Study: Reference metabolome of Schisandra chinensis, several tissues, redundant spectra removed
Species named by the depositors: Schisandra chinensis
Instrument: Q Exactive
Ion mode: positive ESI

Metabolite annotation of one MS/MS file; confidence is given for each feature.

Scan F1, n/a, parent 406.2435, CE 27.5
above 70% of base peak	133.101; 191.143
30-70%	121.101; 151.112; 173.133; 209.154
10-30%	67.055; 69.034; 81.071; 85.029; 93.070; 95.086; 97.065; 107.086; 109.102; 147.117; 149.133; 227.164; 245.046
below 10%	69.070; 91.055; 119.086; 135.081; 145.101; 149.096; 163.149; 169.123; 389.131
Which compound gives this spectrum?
C19H36NO8+; most likely C19H32O8 as [M+NH4]+. No structure assigned.
Fragment ions: 227.164 C13H23O3+; 209.154 C13H21O2+; 191.143 C13H19O+; 173.133 C13H17+; 169.123 C10H17O2+; 163.149 C12H19+; 151.112 C10H15O+; 149.133 C11H17+; 149.096 C10H13O+; 147.117 C11H15+; 145.101 C11H13+; 135.081 C9H11O+; 133.101 C10H13+; 121.101 C9H13+; 119.086 C9H11+; 109.102 C8H13+; 107.086 C8H11+; 97.065 C6H9O+; 95.086 C7H11+; 93.070 C7H9+; 91.055 C7H7+; 85.029 C4H5O2+; 81.071 C6H9+; 69.070 C5H9+; 69.034 C4H5O+; 67.055 C5H7+
Ranked candidates for C19H32O8 [M+NH4]+: CC(=O)CCC1=C(C)C(OC2OC(CO)C(O)C(O)C2O)C(O)CC1(C)C (0.06); Icariside B8, CC(=O)CCC1=C(C)C(O)C(OC2OC(CO)C(O)C(O)C2O)CC1(C)C (0.06); CC(=O)CCC1C(C)=CC(OC2OC(CO)C(O)C(O)C2O)C(O)C1(C)C (0.03); other (0.85)

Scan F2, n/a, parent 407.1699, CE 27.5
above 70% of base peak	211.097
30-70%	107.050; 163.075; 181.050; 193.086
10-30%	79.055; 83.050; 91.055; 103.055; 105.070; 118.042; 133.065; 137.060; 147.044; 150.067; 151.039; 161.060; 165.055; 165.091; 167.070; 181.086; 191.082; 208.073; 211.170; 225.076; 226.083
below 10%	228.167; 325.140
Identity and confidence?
C21H27O8+; most likely C21H26O8 as [M+H]+. No structure assigned.
Fragment ions: 226.083 C11H14O5+•; 225.076 C11H13O5+; 211.170 C13H23O2+; 211.097 C11H15O4+; 208.073 C11H12O4+•; 193.086 C11H13O3+; 181.086 C10H13O3+; 181.050 C9H9O4+; 167.070 C9H11O3+; 165.091 C10H13O2+; 165.055 C9H9O3+; 163.075 C10H11O2+; 161.060 C10H9O2+; 151.039 C8H7O3+; 150.067 C9H10O2+•; 147.044 C9H7O2+; 137.060 C8H9O2+; 133.065 C9H9O+; 118.042 C8H6O+•; 107.050 C7H7O+; 105.070 C8H9+; 103.055 C8H7+; 91.055 C7H7+; 83.050 C5H7O+; 79.055 C6H7+

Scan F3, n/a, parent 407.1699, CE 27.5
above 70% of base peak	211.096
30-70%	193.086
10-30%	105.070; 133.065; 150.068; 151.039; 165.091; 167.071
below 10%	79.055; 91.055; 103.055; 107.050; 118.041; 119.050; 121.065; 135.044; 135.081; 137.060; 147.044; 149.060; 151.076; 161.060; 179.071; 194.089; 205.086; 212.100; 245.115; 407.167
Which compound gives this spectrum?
C21H27O8+; most likely C21H26O8 as [M+H]+. No structure assigned.
Fragment ions: 407.167 C21H27O8+ (precursor); 211.096 C11H15O4+; 193.086 C11H13O3+; 167.071 C9H11O3+; 165.091 C10H13O2+; 151.076 C9H11O2+; 151.039 C8H7O3+; 150.068 C9H10O2+•; 149.060 C9H9O2+; 137.060 C8H9O2+; 135.081 C9H11O+; 133.065 C9H9O+; 107.050 C7H7O+; 105.070 C8H9+; 103.055 C8H7+; 91.055 C7H7+; 79.055 C6H7+

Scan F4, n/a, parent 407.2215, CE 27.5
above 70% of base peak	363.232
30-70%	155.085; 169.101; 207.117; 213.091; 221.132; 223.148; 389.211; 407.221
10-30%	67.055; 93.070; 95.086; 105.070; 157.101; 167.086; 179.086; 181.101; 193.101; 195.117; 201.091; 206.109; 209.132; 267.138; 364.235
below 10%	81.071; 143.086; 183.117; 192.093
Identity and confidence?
Ion formula C26H31O4+; adduct and structure open.
Fragment ions: 407.221 C26H31O4+ (precursor); 389.211 C26H29O3+ (loss of H2O); 363.232 C25H31O2+ (loss of CO2); 267.138 C18H19O2+; 223.148 C17H19+; 221.132 C17H17+; 213.091 C14H13O2+; 209.132 C16H17+; 207.117 C16H15+; 206.109 C16H14+•; 201.091 C13H13O2+; 195.117 C15H15+; 193.101 C15H13+; 192.093 C15H12+•; 183.117 C14H15+; 181.101 C14H13+; 179.086 C14H11+; 169.101 C13H13+; 167.086 C13H11+; 157.101 C12H13+; 155.085 C12H11+; 143.086 C11H11+; 105.070 C8H9+; 95.086 C7H11+; 93.070 C7H9+; 81.071 C6H9+; 67.055 C5H7+

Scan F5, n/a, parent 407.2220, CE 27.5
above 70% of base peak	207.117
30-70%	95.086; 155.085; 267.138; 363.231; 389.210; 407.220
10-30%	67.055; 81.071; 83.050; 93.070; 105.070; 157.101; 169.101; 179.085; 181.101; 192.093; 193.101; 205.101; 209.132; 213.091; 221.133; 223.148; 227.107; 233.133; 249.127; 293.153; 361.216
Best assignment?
Ion formula C26H31O4+; adduct and structure open.
Fragment ions: 407.220 C26H31O4+ (precursor); 363.231 C25H31O2+ (loss of CO2); 361.216 C25H29O2+ (loss of CH2O2); 293.153 C20H21O2+; 267.138 C18H19O2+; 249.127 C18H17O+; 233.133 C18H17+; 227.107 C15H15O2+; 223.148 C17H19+; 221.133 C17H17+; 213.091 C14H13O2+; 209.132 C16H17+; 207.117 C16H15+; 205.101 C16H13+; 193.101 C15H13+; 192.093 C15H12+•; 181.101 C14H13+; 179.085 C14H11+; 169.101 C13H13+; 157.101 C12H13+; 155.085 C12H11+; 105.070 C8H9+; 95.086 C7H11+; 93.070 C7H9+; 83.050 C5H7O+; 81.071 C6H9+; 67.055 C5H7+

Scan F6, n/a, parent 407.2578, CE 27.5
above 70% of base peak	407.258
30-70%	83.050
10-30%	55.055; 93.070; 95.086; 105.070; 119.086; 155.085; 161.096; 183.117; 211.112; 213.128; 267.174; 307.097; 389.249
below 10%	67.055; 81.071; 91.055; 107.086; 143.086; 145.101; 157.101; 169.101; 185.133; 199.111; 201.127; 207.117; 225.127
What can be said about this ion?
Ion formula C27H35O3+; adduct and structure open.
Fragment ions: 407.258 C27H35O3+ (precursor); 389.249 C27H33O2+ (loss of H2O); 267.174 C19H23O+; 225.127 C16H17O+; 213.128 C15H17O+; 211.112 C15H15O+; 207.117 C16H15+; 201.127 C14H17O+; 199.111 C14H15O+; 185.133 C14H17+; 183.117 C14H15+; 169.101 C13H13+; 161.096 C11H13O+; 157.101 C12H13+; 155.085 C12H11+; 145.101 C11H13+; 143.086 C11H11+; 119.086 C9H11+; 107.086 C8H11+; 105.070 C8H9+; 95.086 C7H11+; 93.070 C7H9+; 91.055 C7H7+; 83.050 C5H7O+; 81.071 C6H9+; 67.055 C5H7+; 55.055 C4H7+

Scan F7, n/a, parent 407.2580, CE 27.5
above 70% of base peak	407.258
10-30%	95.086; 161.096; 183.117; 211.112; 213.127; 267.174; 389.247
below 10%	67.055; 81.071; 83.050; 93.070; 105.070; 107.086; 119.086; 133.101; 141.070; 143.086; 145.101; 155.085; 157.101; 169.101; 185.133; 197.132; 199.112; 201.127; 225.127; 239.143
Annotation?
Ion formula C27H35O3+; adduct and structure open.
Fragment ions: 407.258 C27H35O3+ (precursor); 389.247 C27H33O2+ (loss of H2O); 267.174 C19H23O+; 239.143 C17H19O+; 225.127 C16H17O+; 213.127 C15H17O+; 211.112 C15H15O+; 201.127 C14H17O+; 199.112 C14H15O+; 197.132 C15H17+; 185.133 C14H17+; 183.117 C14H15+; 169.101 C13H13+; 161.096 C11H13O+; 157.101 C12H13+; 155.085 C12H11+; 145.101 C11H13+; 143.086 C11H11+; 141.070 C11H9+; 133.101 C10H13+; 119.086 C9H11+; 107.086 C8H11+; 105.070 C8H9+; 95.086 C7H11+; 93.070 C7H9+; 83.050 C5H7O+; 81.071 C6H9+; 67.055 C5H7+

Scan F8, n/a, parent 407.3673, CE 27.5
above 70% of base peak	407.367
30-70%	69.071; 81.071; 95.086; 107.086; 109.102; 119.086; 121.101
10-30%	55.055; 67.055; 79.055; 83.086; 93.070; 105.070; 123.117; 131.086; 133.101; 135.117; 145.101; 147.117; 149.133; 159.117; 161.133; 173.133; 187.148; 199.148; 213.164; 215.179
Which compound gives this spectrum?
Ion formula C30H47+; adduct and structure open.
Fragment ions: 407.367 C30H47+ (precursor); 215.179 C16H23+; 213.164 C16H21+; 199.148 C15H19+; 187.148 C14H19+; 173.133 C13H17+; 161.133 C12H17+; 159.117 C12H15+; 149.133 C11H17+; 147.117 C11H15+; 145.101 C11H13+; 135.117 C10H15+; 133.101 C10H13+; 131.086 C10H11+; 123.117 C9H15+; 121.101 C9H13+; 119.086 C9H11+; 109.102 C8H13+; 107.086 C8H11+; 105.070 C8H9+; 95.086 C7H11+; 93.070 C7H9+; 83.086 C6H11+; 81.071 C6H9+; 79.055 C6H7+; 69.071 C5H9+; 67.055 C5H7+; 55.055 C4H7+

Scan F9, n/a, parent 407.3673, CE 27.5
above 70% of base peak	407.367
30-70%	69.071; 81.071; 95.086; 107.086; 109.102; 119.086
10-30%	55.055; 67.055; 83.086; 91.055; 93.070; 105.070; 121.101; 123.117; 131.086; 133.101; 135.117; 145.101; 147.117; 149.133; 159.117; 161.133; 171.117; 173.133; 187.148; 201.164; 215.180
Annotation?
Ion formula C30H47+; adduct and structure open.
Fragment ions: 407.367 C30H47+ (precursor); 215.180 C16H23+; 201.164 C15H21+; 187.148 C14H19+; 173.133 C13H17+; 171.117 C13H15+; 161.133 C12H17+; 159.117 C12H15+; 149.133 C11H17+; 147.117 C11H15+; 145.101 C11H13+; 135.117 C10H15+; 133.101 C10H13+; 131.086 C10H11+; 123.117 C9H15+; 121.101 C9H13+; 119.086 C9H11+; 109.102 C8H13+; 107.086 C8H11+; 105.070 C8H9+; 95.086 C7H11+; 93.070 C7H9+; 91.055 C7H7+; 83.086 C6H11+; 81.071 C6H9+; 69.071 C5H9+; 67.055 C5H7+; 55.055 C4H7+

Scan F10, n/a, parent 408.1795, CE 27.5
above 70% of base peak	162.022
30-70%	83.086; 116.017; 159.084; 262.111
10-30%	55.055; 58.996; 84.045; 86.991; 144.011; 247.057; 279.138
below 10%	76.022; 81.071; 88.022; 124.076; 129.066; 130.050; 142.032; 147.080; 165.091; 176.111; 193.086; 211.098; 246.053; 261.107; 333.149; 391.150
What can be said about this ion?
C16H30N3O7S+; most likely C16H29N3O7S as [M+H]+. No structure assigned. Class: Carboxylic acids and derivatives.
Fragment ions: 333.149 C14H25N2O5S+ (loss of C2H5NO2); 279.138 C11H23N2O4S+; 262.111 C11H20NO4S+; 247.057 C8H11N2O7+; 211.098 C11H15O4+; 193.086 C11H13O3+; 165.091 C10H13O2+; 162.022 C5H8NO3S+; 159.084 C8H15OS+; 147.080 C10H11O+; 144.011 C5H6NO2S+; 142.032 C6H8NOS+; 124.076 C7H10NO+; 116.017 C4H6NOS+; 86.991 C3H3OS+; 84.045 C4H6NO+; 83.086 C6H11+; 76.022 C2H6NS+; 58.996 C2H3S+; 55.055 C4H7+
Ranked candidates for C16H29N3O7S [M+H]+: CCCC(CCO)SCC(NC(=O)CCC(N)C(=O)O)C(=O)NCC(=O)O (0.30); other (0.70)

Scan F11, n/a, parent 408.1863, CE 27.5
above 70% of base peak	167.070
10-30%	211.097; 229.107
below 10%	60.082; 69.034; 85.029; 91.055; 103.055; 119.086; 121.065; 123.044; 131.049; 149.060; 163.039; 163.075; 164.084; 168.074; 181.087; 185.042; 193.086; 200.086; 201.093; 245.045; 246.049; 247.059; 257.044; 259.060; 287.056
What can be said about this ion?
C17H30NO10+; most likely C17H26O10 as [M+NH4]+. No structure assigned.
Fragment ions: 229.107 C11H17O5+; 211.097 C11H15O4+; 193.086 C11H13O3+; 167.070 C9H11O3+; 163.039 C9H7O3+; 131.049 C9H7O+; 123.044 C7H7O2+; 85.029 C4H5O2+
Ranked candidates for C17H26O10 [M+NH4]+: COc1cc(CC(O)CO)cc(OC)c1OC1OC(CO)C(O)C(O)C1O (0.52); Todatriol glucoside, COc1cc(CC(O)COC2OC(CO)C(O)C(O)C2O)cc(O)c1OC (0.10); COc1cc(CC(O)COC2OC(CO)C(O)C(O)C2O)cc(OC)c1O (0.06); other (0.32)

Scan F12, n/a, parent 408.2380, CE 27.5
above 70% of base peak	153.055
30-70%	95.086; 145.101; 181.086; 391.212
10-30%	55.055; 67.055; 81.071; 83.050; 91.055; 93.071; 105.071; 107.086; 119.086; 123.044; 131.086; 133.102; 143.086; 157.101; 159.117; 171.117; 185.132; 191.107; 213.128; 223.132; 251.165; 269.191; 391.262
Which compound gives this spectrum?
C22H34NO6+; most likely C22H30O6 as [M+NH4]+. No structure assigned.
Fragment ions: 391.212 C22H31O6+ (loss of NH3); 269.191 C19H25O+; 251.165 C15H23O3+; 213.128 C15H17O+; 191.107 C12H15O2+; 185.132 C14H17+; 181.086 C10H13O3+; 171.117 C13H15+; 159.117 C12H15+; 157.101 C12H13+; 153.055 C8H9O3+; 145.101 C11H13+; 143.086 C11H11+; 133.102 C10H13+; 131.086 C10H11+; 123.044 C7H7O2+; 119.086 C9H11+; 107.086 C8H11+; 105.071 C8H9+; 95.086 C7H11+; 93.071 C7H9+; 91.055 C7H7+; 83.050 C5H7O+; 81.071 C6H9+; 67.055 C5H7+; 55.055 C4H7+
Ranked candidates for C22H30O6 [M+NH4]+: COc1cc(CC(C)C(C)Cc2cc(OC)c(OC)c(OC)c2)cc(O)c1O (in silico) (0.07); Pregomisin, COc1cc(CC(C)C(C)Cc2cc(O)c(OC)c(OC)c2)cc(O)c1OC (0.04); CC1=C(CCCCCCCCCCCCC2=C(C)C(=O)OC2=O)C(=O)OC1=O (0.03); other (0.86)

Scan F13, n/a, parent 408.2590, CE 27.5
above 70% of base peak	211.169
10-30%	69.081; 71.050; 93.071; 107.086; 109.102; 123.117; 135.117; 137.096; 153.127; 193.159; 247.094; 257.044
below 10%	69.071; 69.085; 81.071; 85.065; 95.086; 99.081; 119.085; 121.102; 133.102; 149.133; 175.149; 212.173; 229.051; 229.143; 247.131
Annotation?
C19H38NO8+; most likely C19H34O8 as [M+NH4]+. No structure assigned.
Fragment ions: 211.169 C13H23O2+; 193.159 C13H21O+; 175.149 C13H19+; 153.127 C10H17O+; 149.133 C11H17+; 137.096 C9H13O+; 135.117 C10H15+; 133.102 C10H13+; 123.117 C9H15+; 121.102 C9H13+; 119.085 C9H11+; 109.102 C8H13+; 107.086 C8H11+; 99.081 C6H11O+; 95.086 C7H11+; 93.071 C7H9+; 85.065 C5H9O+; 81.071 C6H9+; 71.050 C4H7O+; 69.071 C5H9+

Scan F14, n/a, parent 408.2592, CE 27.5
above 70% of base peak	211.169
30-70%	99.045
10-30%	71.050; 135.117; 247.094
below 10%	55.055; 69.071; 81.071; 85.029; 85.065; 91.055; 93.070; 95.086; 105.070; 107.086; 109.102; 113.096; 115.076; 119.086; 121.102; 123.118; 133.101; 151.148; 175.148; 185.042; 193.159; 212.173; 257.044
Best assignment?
C19H38NO8+; most likely C19H34O8 as [M+NH4]+. No structure assigned.
Fragment ions: 211.169 C13H23O2+; 193.159 C13H21O+; 175.148 C13H19+; 135.117 C10H15+; 133.101 C10H13+; 119.086 C9H11+; 113.096 C7H13O+; 107.086 C8H11+; 99.045 C5H7O2+; 95.086 C7H11+; 81.071 C6H9+; 71.050 C4H7O+; 69.071 C5H9+

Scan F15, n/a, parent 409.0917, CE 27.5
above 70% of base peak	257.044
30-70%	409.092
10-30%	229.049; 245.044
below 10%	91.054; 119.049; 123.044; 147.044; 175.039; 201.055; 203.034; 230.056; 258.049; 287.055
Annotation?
C22H17O8+; most likely C22H16O8 as [M+H]+. No structure assigned. Class: Flavonoids.
Fragment ions: 409.092 C22H17O8+ (precursor); 287.055 C15H11O6+; 257.044 C14H9O5+; 245.044 C13H9O5+; 229.049 C13H9O4+; 203.034 C11H7O4+
Ranked candidates for C22H17O8 [M]+: Oc1cc(O)c2cc3c4c(c(O)cc3[o+]c2c1)CC(O)C(c1ccc(O)c(O)c1)O4 (0.14); other (0.86)

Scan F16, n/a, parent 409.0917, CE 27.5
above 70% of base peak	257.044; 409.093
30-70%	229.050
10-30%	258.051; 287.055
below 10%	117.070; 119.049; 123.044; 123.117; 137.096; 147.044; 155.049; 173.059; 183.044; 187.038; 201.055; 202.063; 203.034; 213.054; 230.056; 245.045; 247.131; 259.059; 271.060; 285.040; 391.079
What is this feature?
C22H17O8+; most likely C22H16O8 as [M+H]+. No structure assigned.
Fragment ions: 409.093 C22H17O8+ (precursor); 287.055 C15H11O6+; 271.060 C15H11O5+; 257.044 C14H9O5+; 245.045 C13H9O5+; 229.050 C13H9O4+; 201.055 C12H9O3+; 123.044 C7H7O2+
Ranked candidates for C22H17O8 [M]+: Oc1cc(O)c2cc3c4c(c(O)cc3[o+]c2c1)CC(O)C(c1ccc(O)c(O)c1)O4 (0.14); other (0.86)

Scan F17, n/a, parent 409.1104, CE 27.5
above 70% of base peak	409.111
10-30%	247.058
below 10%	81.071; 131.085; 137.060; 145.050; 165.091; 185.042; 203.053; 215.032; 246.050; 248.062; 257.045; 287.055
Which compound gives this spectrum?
C17H22NaO10+; most likely C17H22O10 as [M+Na]+. No structure assigned.
Fragment ions: 409.111 C17H22NaO10+ (precursor); 287.055 C15H11O6+; 247.058 C11H12NaO5+; 246.050 C11H11NaO5+•; 203.053 C6H12NaO6+; 185.042 C6H10NaO5+; 137.060 C8H9O2+
Ranked candidates for C17H22O10 [M+Na]+: Sinapic acid O-glucoside, COc1cc(C=CC(=O)O)cc(OC)c1OC1OC(CO)C(O)C(O)C1O (0.48); Sinapoylhexoside, COc1cc(C=CC(=O)OC2OC(CO)C(O)C(O)C2O)cc(OC)c1O (0.03); other (0.49)

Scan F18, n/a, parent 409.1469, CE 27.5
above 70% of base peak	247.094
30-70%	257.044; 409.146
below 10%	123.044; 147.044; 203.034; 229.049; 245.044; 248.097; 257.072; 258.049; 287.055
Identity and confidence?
C18H26NaO9+; most likely C18H26O9 as [M+Na]+. No structure assigned.
Fragment ions: 409.146 C18H26NaO9+ (precursor); 247.094 C12H16NaO4+

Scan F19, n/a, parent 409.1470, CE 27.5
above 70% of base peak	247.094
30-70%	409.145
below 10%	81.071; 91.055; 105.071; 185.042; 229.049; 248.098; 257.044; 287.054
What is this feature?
C18H26NaO9+; most likely C18H26O9 as [M+Na]+. No structure assigned.
Fragment ions: 409.145 C18H26NaO9+ (precursor); 247.094 C12H16NaO4+; 185.042 C6H10NaO5+

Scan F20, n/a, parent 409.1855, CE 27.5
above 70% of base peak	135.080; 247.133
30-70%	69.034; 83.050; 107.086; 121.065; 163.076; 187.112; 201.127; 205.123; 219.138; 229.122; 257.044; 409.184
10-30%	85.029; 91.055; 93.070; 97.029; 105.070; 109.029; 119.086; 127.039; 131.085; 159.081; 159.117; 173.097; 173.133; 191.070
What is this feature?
Ion formula C21H29O8+; adduct and structure open.
Fragment ions: 409.184 C21H29O8+ (precursor); 247.133 C15H19O3+; 229.122 C15H17O2+; 219.138 C14H19O2+; 205.123 C13H17O2+; 201.127 C14H17O+; 191.070 C11H11O3+; 187.112 C13H15O+; 173.133 C13H17+; 173.097 C12H13O+; 163.076 C10H11O2+; 159.117 C12H15+; 159.081 C11H11O+; 135.080 C9H11O+; 131.085 C10H11+; 127.039 C6H7O3+; 121.065 C8H9O+; 119.086 C9H11+; 109.029 C6H5O2+; 107.086 C8H11+; 105.070 C8H9+; 97.029 C5H5O2+; 93.070 C7H9+; 91.055 C7H7+; 85.029 C4H5O2+; 83.050 C5H7O+; 69.034 C4H5O+
